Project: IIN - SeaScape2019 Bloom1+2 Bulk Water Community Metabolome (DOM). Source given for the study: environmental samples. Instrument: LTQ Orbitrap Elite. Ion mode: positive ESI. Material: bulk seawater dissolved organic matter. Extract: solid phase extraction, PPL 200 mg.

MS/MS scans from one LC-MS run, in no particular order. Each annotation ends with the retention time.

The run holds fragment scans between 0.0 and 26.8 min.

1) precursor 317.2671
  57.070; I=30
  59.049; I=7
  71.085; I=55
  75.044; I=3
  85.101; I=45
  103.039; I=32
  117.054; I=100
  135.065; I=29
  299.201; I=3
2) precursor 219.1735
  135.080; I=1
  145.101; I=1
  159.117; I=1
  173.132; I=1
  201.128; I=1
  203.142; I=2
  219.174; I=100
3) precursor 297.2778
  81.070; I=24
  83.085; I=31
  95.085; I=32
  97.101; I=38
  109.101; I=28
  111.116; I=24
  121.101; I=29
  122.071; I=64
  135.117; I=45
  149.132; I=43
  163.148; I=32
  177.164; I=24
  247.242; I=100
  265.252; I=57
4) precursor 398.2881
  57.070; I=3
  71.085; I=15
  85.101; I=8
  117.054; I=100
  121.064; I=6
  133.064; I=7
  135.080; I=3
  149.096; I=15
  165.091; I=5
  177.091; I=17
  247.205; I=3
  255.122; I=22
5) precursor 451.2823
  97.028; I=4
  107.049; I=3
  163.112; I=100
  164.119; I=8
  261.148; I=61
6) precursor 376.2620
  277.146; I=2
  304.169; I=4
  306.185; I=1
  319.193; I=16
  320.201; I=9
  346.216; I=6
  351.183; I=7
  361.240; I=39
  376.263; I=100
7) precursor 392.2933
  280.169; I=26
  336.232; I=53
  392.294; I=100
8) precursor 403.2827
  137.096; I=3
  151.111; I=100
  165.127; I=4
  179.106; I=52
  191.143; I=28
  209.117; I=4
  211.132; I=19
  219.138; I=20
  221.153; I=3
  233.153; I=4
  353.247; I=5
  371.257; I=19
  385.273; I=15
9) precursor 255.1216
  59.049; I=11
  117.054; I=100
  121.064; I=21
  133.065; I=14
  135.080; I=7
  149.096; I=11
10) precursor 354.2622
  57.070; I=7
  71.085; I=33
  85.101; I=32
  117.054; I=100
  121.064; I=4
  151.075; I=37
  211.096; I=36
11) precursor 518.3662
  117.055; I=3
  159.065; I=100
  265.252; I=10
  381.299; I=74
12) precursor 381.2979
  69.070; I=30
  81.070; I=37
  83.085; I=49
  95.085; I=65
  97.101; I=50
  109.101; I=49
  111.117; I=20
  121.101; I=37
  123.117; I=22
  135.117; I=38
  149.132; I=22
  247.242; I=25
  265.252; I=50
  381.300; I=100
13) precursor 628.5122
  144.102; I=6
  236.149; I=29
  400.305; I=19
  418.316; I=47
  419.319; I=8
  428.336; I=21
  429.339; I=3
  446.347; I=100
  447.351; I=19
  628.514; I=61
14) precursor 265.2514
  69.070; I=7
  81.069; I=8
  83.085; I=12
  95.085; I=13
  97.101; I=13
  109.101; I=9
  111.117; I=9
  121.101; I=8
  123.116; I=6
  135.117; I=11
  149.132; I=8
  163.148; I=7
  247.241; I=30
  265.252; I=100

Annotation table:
1 (317.2671): C18H37O4+; most likely C18H36O4 as [M+H]+. No structure assigned. Confidence 0.98. tR 1231 s.
Peak assignments: 57.070 C4H9+ | 59.049 C3H7O+ | 71.085 C5H11+ | 85.101 C6H13+ | 103.039 C4H7O3+ | 117.054 C5H9O3+ | 135.065 C5H11O4+
2 (219.1735): The ion is C15H23O+. tR 1267 s.
Peak assignments: 135.080 C9H11O+ | 145.101 C11H13+ | 159.117 C12H15+ | 173.132 C13H17+ | 203.142 C14H19O+ | 219.174 C15H23O+ precursor
3 (297.2778): The ion is C19H37O2+. tR 1234 s.
Peak assignments: 81.070 C6H9+ | 83.085 C6H11+ | 95.085 C7H11+ | 97.101 C7H13+ | 109.101 C8H13+ | 111.116 C8H15+ | 121.101 C9H13+ | 135.117 C10H15+ | 149.132 C11H17+ | 163.148 C12H19+ | 247.242 C18H31+ | 265.252 C18H33O+
4 (398.2881): The ion is C22H40NO5+. Class: Phenol ethers. Confidence 1.00. tR 1206 s.
Peak assignments: 71.085 C5H11+ | 85.101 C6H13+ | 117.054 C5H9O3+ | 121.064 C8H9O+ | 133.064 C9H9O+ | 149.096 C10H13O+ | 165.091 C10H13O2+ | 177.091 C11H13O2+ | 255.122 C13H19O5+
5 (451.2823): Best ion formula, uncertain: C29H39O4+. Confidence 0.82. tR 1260 s.
Peak assignments: 163.112 C11H15O+ | 261.148 C16H21O3+
6 (376.2620): The ion is C26H34NO+. tR 1247 s.
Peak assignments: 304.169 C21H22NO+ | 319.193 C22H25NO+• | 320.201 C22H26NO+ | 346.216 C24H28NO+ | 361.240 C25H31NO+• | 376.263 C26H34NO+ precursor
7 (392.2933): C27H38NO+; most likely C27H37NO as [M+H]+. No structure assigned. Confidence 0.81. tR 1288 s.
Peak assignments: 280.169 C19H22NO+ | 336.232 C23H30NO+ | 392.294 C27H38NO+ precursor
8 (403.2827): The ion is C25H39O4+. tR 1289 s.
Peak assignments: 151.111 C10H15O+ | 179.106 C11H15O2+ | 191.143 C13H19O+ | 209.117 C12H17O3+ | 211.132 C12H19O3+ | 219.138 C14H19O2+ | 353.247 C24H33O2+ | 371.257 C24H35O3+ | 385.273 C25H37O3+
9 (255.1216): The ion is C13H19O5+. Confidence 0.98. tR 1211 s.
Peak assignments: 59.049 C3H7O+ | 117.054 C5H9O3+ | 121.064 C8H9O+ | 133.065 C9H9O+ | 135.080 C9H11O+ | 149.096 C10H13O+
10 (354.2622): The ion is C20H36NO4+. Confidence 1.00. tR 1213 s.
Peak assignments: 57.070 C4H9+ | 71.085 C5H11+ | 85.101 C6H13+ | 117.054 C5H9O3+ | 151.075 C9H11O2+ | 211.096 C11H15O4+
11 (518.3662): The ion is C27H52NO8+. tR 1270 s.
Peak assignments: 159.065 C7H11O4+ | 265.252 C18H33O+ | 381.299 C23H41O4+
12 (381.2979): The ion is C23H41O4+. Confidence 1.00. tR 1270 s.
Peak assignments: 69.070 C5H9+ | 81.070 C6H9+ | 83.085 C6H11+ | 95.085 C7H11+ | 97.101 C7H13+ | 109.101 C8H13+ | 111.117 C8H15+ | 121.101 C9H13+ | 123.117 C9H15+ | 135.117 C10H15+ | 149.132 C11H17+ | 247.242 C18H31+ | 265.252 C18H33O+ | 381.300 C23H41O4+ precursor
13 (628.5122): Lipid: DGTS 26:0 (C36H69NO7, [M+H]+). Sum composition; the individual chains are not resolved. tR 1285 s.
Peak assignments: 144.102 C7H14NO2+ | 236.149 C10H22NO5+ | 400.305 C22H42NO5+ | 418.316 C22H44NO6+ | 428.336 C24H46NO5+ | 446.347 C24H48NO6+ | 628.514 C36H70NO7+ precursor
14 (265.2514): The ion is C18H33O+. Confidence 1.00. tR 1222 s.
Peak assignments: 69.070 C5H9+ | 81.069 C6H9+ | 83.085 C6H11+ | 95.085 C7H11+ | 97.101 C7H13+ | 109.101 C8H13+ | 111.117 C8H15+ | 121.101 C9H13+ | 123.116 C9H15+ | 135.117 C10H15+ | 149.132 C11H17+ | 163.148 C12H19+ | 247.241 C18H31+ | 265.252 C18H33O+ precursor
